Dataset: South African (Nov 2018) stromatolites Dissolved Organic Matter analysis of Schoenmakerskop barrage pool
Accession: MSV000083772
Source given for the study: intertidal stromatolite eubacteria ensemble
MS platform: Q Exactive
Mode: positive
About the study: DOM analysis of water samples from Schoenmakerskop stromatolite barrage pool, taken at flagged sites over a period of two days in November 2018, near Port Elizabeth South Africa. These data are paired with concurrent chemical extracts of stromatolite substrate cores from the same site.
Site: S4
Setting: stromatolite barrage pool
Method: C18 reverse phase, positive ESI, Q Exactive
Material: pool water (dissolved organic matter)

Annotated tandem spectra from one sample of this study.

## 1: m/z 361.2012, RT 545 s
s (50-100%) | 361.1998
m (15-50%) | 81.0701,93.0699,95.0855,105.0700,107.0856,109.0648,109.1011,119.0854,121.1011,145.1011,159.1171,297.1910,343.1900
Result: Composition C21H29O5+; not identified further.
Annotated peaks: 361.1998 = C21H29O5+ precursor; 343.1900 = C21H27O4+ (H2O lost); 159.1171 = C12H15+; 145.1011 = C11H13+; 119.0854 = C9H11+; 109.1011 = C8H13+; 109.0648 = C7H9O+; 107.0856 = C8H11+; 105.0700 = C8H9+; 95.0855 = C7H11+; 93.0699 = C7H9+; 81.0701 = C6H9+

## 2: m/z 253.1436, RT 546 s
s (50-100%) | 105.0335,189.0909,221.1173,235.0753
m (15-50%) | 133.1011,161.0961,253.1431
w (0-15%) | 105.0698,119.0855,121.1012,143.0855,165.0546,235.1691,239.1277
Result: Likely formula C14H20O4 ([M+H]+, ion C14H21O4+).
Annotated peaks: 253.1431 = C14H21O4+ precursor; 239.1277 = C13H19O4+ (CH2 lost); 221.1173 = C13H17O3+ (CH4O lost); 189.0909 = C12H13O2+ (C2H8O2 lost); 165.0546 = C9H9O3+ (C5H12O lost); 161.0961 = C11H13O+ (C3H8O3 lost); 143.0855 = C11H11+; 119.0855 = C9H11+; 105.0698 = C8H9+; 105.0335 = C7H5O+

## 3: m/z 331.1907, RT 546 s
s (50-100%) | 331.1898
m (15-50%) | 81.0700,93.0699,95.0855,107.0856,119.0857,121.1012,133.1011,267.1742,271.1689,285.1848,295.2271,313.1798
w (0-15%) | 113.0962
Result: Composition C20H27O4+; not identified further.
Annotated peaks: 331.1898 = C20H27O4+ precursor; 313.1798 = C20H25O3+ (H2O lost); 285.1848 = C19H25O2+ (CH2O2 lost); 271.1689 = C18H23O2+ (C2H4O2 lost); 267.1742 = C19H23O+ (CH2O2 + H2O lost); 119.0857 = C9H11+; 113.0962 = C7H13O+; 107.0856 = C8H11+; 95.0855 = C7H11+; 93.0699 = C7H9+; 81.0700 = C6H9+
